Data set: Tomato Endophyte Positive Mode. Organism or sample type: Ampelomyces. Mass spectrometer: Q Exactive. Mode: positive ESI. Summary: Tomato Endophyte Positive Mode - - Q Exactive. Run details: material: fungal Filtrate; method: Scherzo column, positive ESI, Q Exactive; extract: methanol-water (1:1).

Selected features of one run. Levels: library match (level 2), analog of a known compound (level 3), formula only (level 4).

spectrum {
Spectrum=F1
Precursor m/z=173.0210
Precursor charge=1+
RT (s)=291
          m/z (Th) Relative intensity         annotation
           98.9842                100 H4O4P+ (loss of C3H6O2)
          114.0914                 30
          116.0706                 20
          131.1179                 13
           70.0654                  8
           72.0810                  6
           86.0965                  5
          112.1121                  5
}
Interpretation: Ion C3H10O6P+, likely [M+H]+ of C3H9O6P; structure open.
Structure candidates for C3H9O6P [M+H]+, most likely first: Glycerol 3-phosphate, O=P(O)(O)OCC(O)CO (0.18); Glycerol 2-phosphate, O=P(O)(O)OC(CO)CO (0.13); 1,1-dihydroxypropan-2-yl dihydrogen phosphate, CC(OP(=O)(O)O)C(O)O (0.04); 1,2-dihydroxypropyl dihydrogen phosphate, CC(O)C(O)OP(=O)(O)O (0.04); not listed (0.61)

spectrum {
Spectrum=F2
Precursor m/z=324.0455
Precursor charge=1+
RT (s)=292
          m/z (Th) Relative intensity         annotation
          226.0687                100 C8H13NNaO5+ (loss of H3PO4)
          163.1074                 12
          120.9662                 10
          138.0553                  8         C7H8NO2+
          162.0758                  5        C6H12NO4+
}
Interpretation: Ion C8H16NNaO9P+, likely [M+Na]+ of C8H16NO9P; structure open.
Structure candidates for C8H16NO9P [M+Na]+, most likely first: N-Acetyl-glucosamine 1-phosphate, CC(=O)NC1C(OP(=O)(O)O)OC(CO)C(O)C1O (0.24); not listed (0.76)

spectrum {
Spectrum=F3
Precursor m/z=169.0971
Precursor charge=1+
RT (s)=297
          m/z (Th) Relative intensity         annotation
          169.0972                100        precursor
           70.0654                 89 C4H8N+ (loss of C4H5NO2)
           98.0600                 16 C5H8NO+ (loss of C3H5NO)
           99.0021                 13
           72.0446                  9 C3H6NO+ (loss of C5H7NO)
          122.0047                  9
          141.1022                  8 C7H13N2O+ (loss of CO)
           98.9753                  6
          116.9859                  5
           98.0124                  5
           96.0807                  4 C6H10N+ (loss of C2H3NO2)
          134.9963                  4
}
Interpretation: Ion C8H13N2O2+, likely [M+H]+ of C8H12N2O2; structure open. Class: Carboxylic acids and derivatives.
Structure candidates for C8H12N2O2 [M+H]+, most likely first: Cyclo(-Ala-Pro), CC1N=C(O)C2CCCN2C1=O (0.49); not listed (0.51)

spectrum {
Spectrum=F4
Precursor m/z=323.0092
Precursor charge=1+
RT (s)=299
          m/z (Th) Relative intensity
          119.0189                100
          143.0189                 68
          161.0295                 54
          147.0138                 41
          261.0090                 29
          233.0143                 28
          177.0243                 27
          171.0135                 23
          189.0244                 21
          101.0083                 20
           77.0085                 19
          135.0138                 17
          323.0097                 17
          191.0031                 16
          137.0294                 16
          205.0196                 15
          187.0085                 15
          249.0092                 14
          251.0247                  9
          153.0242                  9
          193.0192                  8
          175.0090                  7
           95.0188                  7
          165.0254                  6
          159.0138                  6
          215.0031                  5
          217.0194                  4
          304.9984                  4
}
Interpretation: Unknown.

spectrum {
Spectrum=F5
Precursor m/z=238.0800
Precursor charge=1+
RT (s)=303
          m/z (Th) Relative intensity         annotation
          238.0800                100        precursor
          141.0270                 48 C3H6N2NaO3+ (loss of C5H7NO)
          195.0743                 13 C7H12N2NaO3+ (loss of HNCO)
           98.0212                  9       C2H5NNaO2+
           70.0654                  5           C4H8N+
          147.0637                  5
          193.0694                  5
          175.0587                  5
          195.1116                  4
          137.0793                  3
          221.0540                  3 C8H10N2NaO4+ (loss of NH3)
          165.1022                  3
          192.1020                  3
          142.0499                  3 C6H8NO3+ (loss of C2H5N2NaO)
           98.0601                  3          C5H8NO+
          138.0526                  3       C5H9NNaO2+
          167.1182                  3
          146.0602                  3
          192.0673                  2
}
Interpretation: Ion C8H13N3NaO4+, likely [M+Na]+ of C8H13N3O4; structure open. Class: Carboxylic acids and derivatives. Another ion of the same compound would help confirm this.

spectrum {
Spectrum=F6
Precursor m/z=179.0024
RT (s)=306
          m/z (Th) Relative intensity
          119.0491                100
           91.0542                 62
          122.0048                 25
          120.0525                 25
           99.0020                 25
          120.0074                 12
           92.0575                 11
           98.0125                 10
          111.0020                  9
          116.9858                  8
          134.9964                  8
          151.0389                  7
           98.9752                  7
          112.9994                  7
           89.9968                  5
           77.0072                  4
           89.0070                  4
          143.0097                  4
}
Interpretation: Not annotated.

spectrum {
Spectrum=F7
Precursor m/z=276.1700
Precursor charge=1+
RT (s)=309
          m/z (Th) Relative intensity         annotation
          259.1438                100 C15H19N2O2+ (loss of NH3)
          276.1702                 67        precursor
           91.0542                 41            C7H7+
          120.0807                 36          C8H10N+
           84.0809                 36          C5H10N+
          175.0866                 29       C10H11N2O+
          231.1491                 21 C14H19N2O+ (loss of CH3NO)
          112.0757                 13         C6H10NO+
          186.1277                 12 C13H16N+ (loss of C2H6N2O2)
          203.0812                 11 C11H11N2O2+ (loss of C4H11N)
          130.0650                  9           C9H8N+
          129.1026                  8        C6H13N2O+
          117.0546                  7
           87.0264                  6
           99.0440                  5          C5H7O2+
          230.1380                  5
          147.0917                  4         C9H11N2+
          157.0762                  4         C10H9N2+
}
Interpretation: Ion C15H22N3O2+, likely [M+H]+ of C15H21N3O2; structure open.
Structure candidates for C15H21N3O2 [M+H]+, most likely first: 3-(4-aminobutyl)-6-benzylpiperazine-2,5-dione, NCCCCC1NC(=O)C(Cc2ccccc2)NC1=O (0.17); CC(C)(N)CC1NC(=O)C(Cc2ccccc2)NC1=O (in silico) (0.05); not listed (0.78)

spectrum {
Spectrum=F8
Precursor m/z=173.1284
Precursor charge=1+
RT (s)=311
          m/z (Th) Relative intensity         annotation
          114.0914                100 C6H12NO+ (loss of C2H5NO)
          131.1179                 40 C6H15N2O+ (loss of C2H2O)
          116.0706                 37 C5H10NO2+ (loss of C3H7N)
           72.0810                 17          C4H10N+
           70.0654                 14           C4H8N+
          173.1284                  7        precursor
           98.9842                  5
}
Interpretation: C8H16N2O2, [M+H]+: N-(4-acetamidobutyl)acetamide or an isomer (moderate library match). C(CCNC(C)=O)CNC(C)=O. Class: Organic acids and derivatives / Carboxylic acids and derivatives.

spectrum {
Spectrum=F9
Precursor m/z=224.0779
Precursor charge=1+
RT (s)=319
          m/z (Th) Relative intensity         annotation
          178.0724                100 C7H8N5O+ (loss of CH2O2)
          224.0779                 19        precursor
          153.0407                  8 C5H5N4O2+ (loss of C3H5NO)
           93.0699                  7
          165.0548                  6
          179.0564                  5 C7H7N4O2+ (loss of CH3NO)
}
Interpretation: Ion C8H10N5O3+, likely [M+H]+ of C8H9N5O3; structure open.
Structure candidates for C8H9N5O3 [M+H]+, most likely first: 2-[(6-oxo-1,7-dihydropurin-2-yl)amino]propanoic acid, CC(Nc1nc2nc[nH]c2c(=O)[nH]1)C(=O)O (0.49); N2-Carboxyethyl-guanine, O=C(O)CCNc1nc2nc[nH]c2c(=O)[nH]1 (0.08); not listed (0.43)

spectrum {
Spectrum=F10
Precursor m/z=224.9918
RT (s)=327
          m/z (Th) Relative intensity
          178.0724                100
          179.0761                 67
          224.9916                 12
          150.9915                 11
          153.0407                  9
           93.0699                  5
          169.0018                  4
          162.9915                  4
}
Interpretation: No confident match or formula.

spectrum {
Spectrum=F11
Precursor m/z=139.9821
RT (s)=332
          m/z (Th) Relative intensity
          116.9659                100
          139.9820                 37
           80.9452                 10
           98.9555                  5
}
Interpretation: No confident match or formula.

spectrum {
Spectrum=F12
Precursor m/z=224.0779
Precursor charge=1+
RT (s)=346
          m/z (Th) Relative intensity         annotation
          178.0723                100 C7H8N5O+ (loss of CH2O2)
          224.0777                 20        precursor
           93.0699                  8
          153.0407                  7 C5H5N4O2+ (loss of C3H5NO)
          165.0547                  6
          179.0566                  5 C7H7N4O2+ (loss of CH3NO)
}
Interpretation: Ion C8H10N5O3+, likely [M+H]+ of C8H9N5O3; structure open.
Structure candidates for C8H9N5O3 [M+H]+, most likely first: 2-[(6-oxo-1,7-dihydropurin-2-yl)amino]propanoic acid, CC(Nc1nc2nc[nH]c2c(=O)[nH]1)C(=O)O (0.49); N2-Carboxyethyl-guanine, O=C(O)CCNc1nc2nc[nH]c2c(=O)[nH]1 (0.08); not listed (0.43)
